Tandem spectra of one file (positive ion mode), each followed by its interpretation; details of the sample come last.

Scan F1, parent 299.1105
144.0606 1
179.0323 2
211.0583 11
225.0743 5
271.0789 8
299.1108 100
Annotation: Main product ions: 271.0789 C10H16NaO7+, 211.0583 C8H12NaO5+. Triethyl citrate, CCOC(=O)CC(O)(CC(=O)OCC)C(=O)OCC; C12H20O7, [M+Na]+. No standard was run. Likely class: Carboxylic acids and derivatives. Confidence 0.93. RT = 13 s.
Chance of each structure for C12H20O7 [M+Na]+: Triethyl citrate, CCOC(=O)CC(O)(CC(=O)OCC)C(=O)OCC (0.93); none of these (0.07)

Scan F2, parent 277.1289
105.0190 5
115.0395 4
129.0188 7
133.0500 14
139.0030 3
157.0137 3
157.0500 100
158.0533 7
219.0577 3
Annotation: Fragment formulas: 115.0395 C5H7O3+, 105.0190 C3H5O4+. Level 2: Triethyl citrate | C12H20O7 | [M+H]+ | CCOC(=O)CC(O)(CC(=O)OCC)C(=O)OCC. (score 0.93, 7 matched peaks). RT = 33 s

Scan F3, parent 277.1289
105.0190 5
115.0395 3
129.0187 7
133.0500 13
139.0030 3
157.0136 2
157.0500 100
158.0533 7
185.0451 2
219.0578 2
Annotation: Peaks explained: 115.0395 C5H7O3+, 105.0190 C3H5O4+. Putatively Triethyl citrate (C12H20O7, [M+H]+): CCOC(=O)CC(O)(CC(=O)OCC)C(=O)OCC. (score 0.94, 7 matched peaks). RT = 66 s

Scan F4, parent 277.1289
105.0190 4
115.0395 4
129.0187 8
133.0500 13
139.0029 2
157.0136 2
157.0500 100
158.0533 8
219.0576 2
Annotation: Assigned ions: 115.0395 C5H7O3+, 105.0190 C3H5O4+. Triethyl citrate, C12H20O7, [M+H]+, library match (level 2). SMILES CCOC(=O)CC(O)(CC(=O)OCC)C(=O)OCC. Belongs to Organic acids and derivatives > Carboxylic acids and derivatives. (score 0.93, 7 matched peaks). RT = 44 s

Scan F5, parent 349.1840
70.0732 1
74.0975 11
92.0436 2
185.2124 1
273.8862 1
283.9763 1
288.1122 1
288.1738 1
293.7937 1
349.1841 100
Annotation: No annotation. RT = 90 s

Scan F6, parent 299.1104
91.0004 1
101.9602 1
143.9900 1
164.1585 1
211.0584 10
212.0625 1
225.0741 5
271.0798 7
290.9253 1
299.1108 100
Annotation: Triethyl citrate, CCOC(=O)CC(O)(CC(=O)OCC)C(=O)OCC; C12H20O7, [M+Na]+. No standard was run. Likely class: Carboxylic acids and derivatives. Confidence 0.91. RT = 1 s.
Chance of each structure for C12H20O7 [M+Na]+: Triethyl citrate, CCOC(=O)CC(O)(CC(=O)OCC)C(=O)OCC (0.91); none of these (0.09)

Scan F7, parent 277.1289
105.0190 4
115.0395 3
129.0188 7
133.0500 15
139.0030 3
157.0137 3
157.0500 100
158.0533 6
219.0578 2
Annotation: Main product ions: 115.0395 C5H7O3+, 105.0190 C3H5O4+. [M+H]+, C12H20O7, CCOC(=O)CC(O)(CC(=O)OCC)C(=O)OCC, Triethyl citrate [level 2]. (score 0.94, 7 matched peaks). RT = 111 s

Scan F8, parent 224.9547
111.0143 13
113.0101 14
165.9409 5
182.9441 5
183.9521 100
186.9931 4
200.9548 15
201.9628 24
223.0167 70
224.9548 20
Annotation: Unassigned. RT = 88 s

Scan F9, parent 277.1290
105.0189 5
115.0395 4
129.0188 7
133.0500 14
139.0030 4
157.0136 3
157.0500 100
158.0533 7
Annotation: Assigned ions: 115.0395 C5H7O3+, 105.0189 C3H5O4+. Triethyl citrate, C12H20O7, [M+H]+, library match (level 2). SMILES CCOC(=O)CC(O)(CC(=O)OCC)C(=O)OCC. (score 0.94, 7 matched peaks). RT = 77 s

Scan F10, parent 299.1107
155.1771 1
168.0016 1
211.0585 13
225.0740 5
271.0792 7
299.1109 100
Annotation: Main product ions: 271.0792 C10H16NaO7+, 225.0740 C9H14NaO5+, 211.0585 C8H12NaO5+. Triethyl citrate, CCOC(=O)CC(O)(CC(=O)OCC)C(=O)OCC; C12H20O7, [M+Na]+. No standard was run. Likely class: Carboxylic acids and derivatives. Confidence 0.93. RT = 46 s.
Chance of each structure for C12H20O7 [M+Na]+: Triethyl citrate, CCOC(=O)CC(O)(CC(=O)OCC)C(=O)OCC (0.93); none of these (0.07)

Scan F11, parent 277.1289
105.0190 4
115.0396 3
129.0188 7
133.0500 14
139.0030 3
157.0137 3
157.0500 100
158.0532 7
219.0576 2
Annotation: Assigned ions: 115.0396 C5H7O3+, 105.0190 C3H5O4+. Triethyl citrate, C12H20O7, [M+H]+, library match (level 2). SMILES CCOC(=O)CC(O)(CC(=O)OCC)C(=O)OCC. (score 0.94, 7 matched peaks). RT = 121 s

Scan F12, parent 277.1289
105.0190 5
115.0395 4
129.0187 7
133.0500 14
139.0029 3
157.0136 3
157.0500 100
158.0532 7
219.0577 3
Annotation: Fragment formulas: 115.0395 C5H7O3+, 105.0190 C3H5O4+. C12H20O7, seen as [M+H]+. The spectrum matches Triethyl citrate, CCOC(=O)CC(O)(CC(=O)OCC)C(=O)OCC (MSI level 2). (Carboxylic acids and derivatives). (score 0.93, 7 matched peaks). RT = 55 s

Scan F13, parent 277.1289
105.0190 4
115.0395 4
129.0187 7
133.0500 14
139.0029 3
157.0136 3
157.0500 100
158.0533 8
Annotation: Putatively Triethyl citrate (C12H20O7, [M+H]+): CCOC(=O)CC(O)(CC(=O)OCC)C(=O)OCC. (Organic acids and derivatives / Carboxylic acids and derivatives). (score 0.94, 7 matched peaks). RT = 155 s

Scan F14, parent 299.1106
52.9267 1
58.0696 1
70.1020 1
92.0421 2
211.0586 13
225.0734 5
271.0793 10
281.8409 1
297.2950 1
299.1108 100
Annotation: Fragment formulas: 271.0793 C10H16NaO7+, 211.0586 C8H12NaO5+. Triethyl citrate, CCOC(=O)CC(O)(CC(=O)OCC)C(=O)OCC; C12H20O7, [M+Na]+. No standard was run. Likely class: Carboxylic acids and derivatives. Confidence 0.91. RT = 57 s.
Chance of each structure for C12H20O7 [M+Na]+: Triethyl citrate, CCOC(=O)CC(O)(CC(=O)OCC)C(=O)OCC (0.91); none of these (0.09)

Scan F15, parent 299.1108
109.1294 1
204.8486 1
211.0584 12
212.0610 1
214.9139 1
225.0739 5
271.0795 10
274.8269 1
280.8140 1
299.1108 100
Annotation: Fragments: 271.0795 C10H16NaO7+, 211.0584 C8H12NaO5+. Triethyl citrate, CCOC(=O)CC(O)(CC(=O)OCC)C(=O)OCC; C12H20O7, [M+Na]+. No standard was run. Likely class: Carboxylic acids and derivatives. Confidence 0.92. RT = 68 s.
Chance of each structure for C12H20O7 [M+Na]+: Triethyl citrate, CCOC(=O)CC(O)(CC(=O)OCC)C(=O)OCC (0.92); none of these (0.08)

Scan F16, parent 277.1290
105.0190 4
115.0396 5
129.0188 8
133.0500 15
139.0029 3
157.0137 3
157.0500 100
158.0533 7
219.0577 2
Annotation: Fragments: 115.0396 C5H7O3+, 105.0190 C3H5O4+. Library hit: Triethyl citrate; C12H20O7; [M+H]+; C(C)OC(=O)CC(O)(CC(=O)OCC)C(=O)OCC. Class: Organic acids and derivatives / Carboxylic acids and derivatives. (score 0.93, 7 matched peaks). RT = 144 s

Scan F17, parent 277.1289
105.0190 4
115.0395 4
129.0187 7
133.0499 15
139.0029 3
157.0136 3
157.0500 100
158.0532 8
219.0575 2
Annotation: Peaks explained: 115.0395 C5H7O3+, 105.0190 C3H5O4+. Putatively Triethyl citrate (C12H20O7, [M+H]+): CCOC(=O)CC(O)(CC(=O)OCC)C(=O)OCC. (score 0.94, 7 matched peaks). RT = 166 s

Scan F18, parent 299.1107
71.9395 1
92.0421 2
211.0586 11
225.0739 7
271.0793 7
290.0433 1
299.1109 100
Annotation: Fragment formulas: 271.0793 C10H16NaO7+, 225.0739 C9H14NaO5+, 211.0586 C8H12NaO5+. Triethyl citrate, CCOC(=O)CC(O)(CC(=O)OCC)C(=O)OCC; C12H20O7, [M+Na]+. No standard was run. Likely class: Carboxylic acids and derivatives. Confidence 0.92. RT = 35 s.
Chance of each structure for C12H20O7 [M+Na]+: Triethyl citrate, CCOC(=O)CC(O)(CC(=O)OCC)C(=O)OCC (0.92); none of these (0.08)

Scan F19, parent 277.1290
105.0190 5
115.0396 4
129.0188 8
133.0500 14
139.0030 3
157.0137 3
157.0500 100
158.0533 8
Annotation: Fragment formulas: 115.0396 C5H7O3+, 105.0190 C3H5O4+. Triethyl citrate, C12H20O7, [M+H]+, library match (level 2). SMILES CCOC(=O)CC(O)(CC(=O)OCC)C(=O)OCC. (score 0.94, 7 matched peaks). RT = 100 s

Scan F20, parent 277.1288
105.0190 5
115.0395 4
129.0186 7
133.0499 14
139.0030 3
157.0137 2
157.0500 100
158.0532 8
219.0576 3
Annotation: Fragment formulas: 115.0395 C5H7O3+, 105.0190 C3H5O4+. Level 2: Triethyl citrate | C12H20O7 | [M+H]+ | CCOC(=O)CC(O)(CC(=O)OCC)C(=O)OCC. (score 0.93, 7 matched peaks). RT = 12 s

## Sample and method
Organism: Homo sapiens
Mass spectrometer: Q Exactive
Sample: material: cultured cells
Study: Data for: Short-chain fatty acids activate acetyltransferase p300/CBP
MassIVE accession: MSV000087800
